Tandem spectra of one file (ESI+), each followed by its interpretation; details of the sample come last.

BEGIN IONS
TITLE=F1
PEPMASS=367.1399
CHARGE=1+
84.0450 100 C4H6NO+
84.0814 10 C5H10N+
86.0970 9 C5H12N+
120.0811 21 C8H10N+
129.1025 11
139.0504 8 C6H7N2O2+
159.0919 29 C10H11N2+
167.0453 9 C7H7N2O3+
169.0762 8 C11H9N2+
185.0712 48 C11H9N2O+
195.0919 16 C13H11N2+
209.0559 45 C9H9N2O4+
211.0868 36 C13H11N2O+
217.1552 20
221.0711 69 C14H9N2O+
222.0745 9
239.0817 97 C14H11N2O2+
240.0849 9
256.1082 74 C14H14N3O2+
257.1115 8
349.1297 29 C19H17N4O3+
367.1403 97 precursor
END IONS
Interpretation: Composition C19H19N4O4+; not identified further. Eluted at 9.5 min.

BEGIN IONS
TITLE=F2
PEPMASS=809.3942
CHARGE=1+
70.0658 78 C4H8N+
84.0814 12 C5H10N+
127.0868 5 C6H11N2O+
129.1024 17 C6H13N2O+
130.0653 7 C9H8N+
147.1129 10 C6H15N2O2+
155.0816 18 C7H11N2O2+
159.0918 80 C10H11N2+
226.1551 25 C11H20N3O2+
244.1656 66 C11H22N3O3+
245.1690 5
270.1447 6
301.1870 38
303.3297 7
367.1402 5
380.2292 8
384.1666 11
394.1512 5
398.2398 100
399.2431 14
412.1616 13
809.3940 38 precursor
END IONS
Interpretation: Ion C38H53N10O10+, likely [M+H]+ of C38H52N10O10; structure open. Eluted at 9.7 min.
Chance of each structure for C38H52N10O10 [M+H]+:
NCCCCC(NC(=O)C1CCCN1C(=O)CNC(=O)C1CCCN1C(=O)C(Cc1c[nH]c2ccccc12)NC(=O)C(CC(N)=O)NC(=O)C1CCC(=O)N1)C(=O)O (in silico): 0.13
none of these: 0.87

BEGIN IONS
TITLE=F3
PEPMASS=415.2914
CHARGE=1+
72.0814 78 C4H10N+
86.0970 100 C5H12N+
87.1003 3
185.1649 11 C10H21N2O+
189.1234 40 C8H17N2O3+
199.1806 76 C11H23N2O+
200.1839 6
213.1598 7 C11H21N2O2+
227.1754 50 C12H23N2O2+
228.1789 4
END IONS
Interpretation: Ion C20H39N4O5+, likely [M+H]+ of C20H38N4O5; structure open. Eluted at 9.8 min.

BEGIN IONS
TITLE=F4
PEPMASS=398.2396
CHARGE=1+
70.0658 87 C4H8N+
84.0814 24 C5H10N+
86.0970 23 C5H12N+
101.1078 7 C5H13N2+
116.0710 14 C5H10NO2+
127.0868 24 C6H11N2O+
129.1025 30 C6H13N2O+
130.0653 8
130.0864 7 C6H12NO2+
143.1180 4 C7H15N2O+
147.1129 30 C6H15N2O2+
155.0816 52 C7H11N2O2+
171.1129 15
226.1551 32 C11H20N3O2+
244.1657 100 C11H22N3O3+
245.1690 9
270.1450 6 C12H20N3O4+
283.1765 8 C13H23N4O3+
301.1871 85 C13H25N4O4+
302.1904 9
367.1402 4
398.2399 97 precursor
END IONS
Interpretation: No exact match. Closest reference: prolylprolyllysine, NCCCCC(NC(=O)C1CCCN1C(=O)C1CCCN1)C(=O)O ([M+H]+ 341.2183), shifted by +57.0215 (+C2H3NO). (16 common, 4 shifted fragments) That gives C18H31N5O5 ([M+H]+). The scaffold is a hypothesis. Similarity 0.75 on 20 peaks. Eluted at 10.0 min.

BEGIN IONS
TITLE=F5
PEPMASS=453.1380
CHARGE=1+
152.0319 5 C5H7NNaO3+
181.0737 19 C10H10N2Na+
227.0792 25
249.0483 9
267.0587 100 C9H12N2NaO6+
268.0621 6
453.1381 35 precursor
END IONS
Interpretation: Ion C20H22N4NaO7+, likely [M+Na]+ of C20H22N4O7; structure open. Likely class: Carboxylic acids and derivatives. Another ion of the same compound would help confirm this. Eluted at 10.2 min.

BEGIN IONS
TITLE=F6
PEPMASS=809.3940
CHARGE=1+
70.0658 64 C4H8N+
84.0814 9 C5H10N+
127.0868 5 C6H11N2O+
129.1024 15 C6H13N2O+
130.0653 7 C9H8N+
147.1129 11 C6H15N2O2+
155.0816 18 C7H11N2O2+
159.0918 73 C10H11N2+
187.0867 4 C11H11N2O+
226.1551 22 C11H20N3O2+
244.1656 67 C11H22N3O3+
270.1449 5 C12H20N3O4+
283.1765 5
301.1870 36
367.1402 5
380.2292 6
384.1667 11
395.1351 5
398.2398 100
399.2432 13
412.1616 13
809.3942 34 precursor
END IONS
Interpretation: Ion C38H53N10O10+, likely [M+H]+ of C38H52N10O10; structure open. Eluted at 10.2 min.
Chance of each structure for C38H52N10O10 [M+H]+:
NCCCCC(NC(=O)C1CCCN1C(=O)CNC(=O)C1CCCN1C(=O)C(Cc1c[nH]c2ccccc12)NC(=O)C(CC(N)=O)NC(=O)C1CCC(=O)N1)C(=O)O (in silico): 0.13
none of these: 0.87

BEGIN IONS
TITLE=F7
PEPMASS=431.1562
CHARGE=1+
84.0450 3
130.0653 6 C9H8N+
146.0601 7 C9H8NO+
159.0918 39 C10H11N2+
160.0951 3
181.0609 8 C8H9N2O3+
187.0867 3
188.0707 100 C11H10NO2+
189.0740 9
199.0714 4 C8H11N2O4+
205.0972 16 C11H13N2O2+
END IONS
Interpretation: Ion C20H23N4O7+, likely [M+H]+ of C20H22N4O7; structure open. Likely class: Carboxylic acids and derivatives. Eluted at 10.2 min.
Chance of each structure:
O=C(O)CC(NC(=O)C1CCC(=O)N1)C(=O)NC(Cc1c[nH]c2ccccc12)C(=O)O as [M+H]+ (in silico): 0.18
NC(CCC(=O)O)C(=O)NC(CC(=O)O)C(=O)NC(Cc1c[nH]c2ccccc12)C(=O)O as [M+H-H2O]+: 0.06
none of these: 0.76

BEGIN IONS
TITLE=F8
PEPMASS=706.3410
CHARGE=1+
70.0658 100 C4H8N+
86.0970 37 C5H12N+
120.0811 46 C8H10N+
127.0868 23 C6H11N2O+
155.0816 29 C7H11N2O2+
171.1129 15 C8H15N2O2+
181.0973 36 C9H13N2O2+
197.1286 12 C10H17N2O2+
199.1079 32 C9H15N2O3+
219.0957 11
238.1187 67 C11H16N3O3+
256.1292 32 C11H18N3O4+
263.1027 13 C13H15N2O4+
320.1241 13
323.2078 11
335.1350 36
351.2029 12
353.1456 41
387.2238 10
466.2298 11
500.2141 19
585.3033 10
END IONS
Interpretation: Ion C32H48N7O11+, likely [M+H]+ of C32H47N7O11; structure open. Likely class: Polypeptides. Eluted at 10.4 min.

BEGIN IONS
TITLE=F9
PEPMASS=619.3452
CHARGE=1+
70.0658 86 C4H8N+
72.0814 5 C4H10N+
86.0970 20 C5H12N+
120.0811 6 C8H10N+
133.0609 15 C4H9N2O3+
136.0758 21 C8H10NO+
183.1493 100 C10H19N2O+
184.1527 6
211.1442 79 C11H19N2O2+
212.1475 4
213.0870 3
229.1184 4 C10H17N2O4+
246.1449 22 C10H20N3O4+
249.1598 15 C14H21N2O2+
270.1084 4
277.1547 8
303.3302 4
326.1710 6
343.1976 45 C15H27N4O5+
344.2010 5
374.2075 3
END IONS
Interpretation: Ion C30H47N6O8+, likely [M+H]+ of C30H46N6O8; structure open. Eluted at 10.4 min.

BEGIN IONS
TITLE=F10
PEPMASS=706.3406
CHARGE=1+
70.0658 100 C4H8N+
86.0970 21 C5H12N+
120.0810 46 C8H10N+
127.0868 26 C6H11N2O+
155.0816 37 C7H11N2O2+
171.1129 22 C8H15N2O2+
181.0972 35 C9H13N2O2+
189.1235 10 C8H17N2O3+
197.1286 13 C10H17N2O2+
199.1078 29 C9H15N2O3+
215.1392 10 C10H19N2O3+
224.1031 10 C10H14N3O3+
238.1187 54 C11H16N3O3+
256.1292 43 C11H18N3O4+
263.1027 12 C13H15N2O4+
320.1241 11
335.1350 32
351.2027 11
353.1456 32
369.2133 10
387.2238 11
466.2298 12
END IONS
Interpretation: Ion C32H48N7O11+, likely [M+H]+ of C32H47N7O11; structure open. Likely class: Polypeptides. Eluted at 10.7 min.

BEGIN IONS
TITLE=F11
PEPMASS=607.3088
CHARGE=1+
72.0815 100 C4H10N+
86.0970 8 C5H12N+
89.0603 72 C4H9O2+
120.0811 9 C8H10N+
133.0861 40 C6H13O3+
166.0864 15 C9H12NO2+
169.0973 8 C8H13N2O2+
183.1130 8 C9H15N2O2+
186.1239 7 C8H16N3O2+
197.0922 19 C9H13N2O3+
201.1236 12 C9H17N2O3+
214.1188 97 C9H16N3O3+
216.9586 18
216.9603 13
226.0823 12 C9H12N3O4+
244.0930 31 C9H14N3O5+
298.1398 8
315.1664 7
326.1348 24
343.1613 67 C14H23N4O6+
344.1648 7
397.2083 7 C18H29N4O6+
END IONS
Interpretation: Ion C28H43N6O9+, likely [M+H]+ of C28H42N6O9; structure open. Likely class: Carboxylic acids and derivatives. Eluted at 10.7 min.
Chance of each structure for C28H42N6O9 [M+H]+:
CC(C)C(N)C(=O)NC(CC(N)=O)C(=O)NC(CCC(=O)O)C(=O)NC(C(=O)NC(Cc1ccccc1)C(=O)O)C(C)C (in silico): 0.12
none of these: 0.88

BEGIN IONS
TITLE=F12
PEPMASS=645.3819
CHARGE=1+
86.0970 100 C5H12N+
87.1003 5
145.0972 6 C6H13N2O2+
157.1336 11 C8H17N2O+
173.0921 22 C7H13N2O3+
185.1285 10 C9H17N2O2+
197.1285 5 C10H17N2O2+
199.1805 33 C11H23N2O+
215.1391 4
227.1754 34 C12H23N2O2+
228.1788 4
241.1547 4 C12H21N2O3+
247.1288 18 C10H19N2O5+
268.1655 11
286.1761 16
310.2124 24
311.2158 4
328.2230 14
353.2546 7
371.2652 4
381.2495 18
399.2601 9
END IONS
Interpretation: Ion C29H53N6O10+, likely [M+H]+ of C29H52N6O10; structure open. Likely class: Carboxylic acids and derivatives. Eluted at 11.3 min.

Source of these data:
Organism: Vipera
Instrument: Q Exactive HF
Preparation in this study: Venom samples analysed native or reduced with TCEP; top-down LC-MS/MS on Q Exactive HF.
Run details: material: venom; treatment: native (not reduced)
Project: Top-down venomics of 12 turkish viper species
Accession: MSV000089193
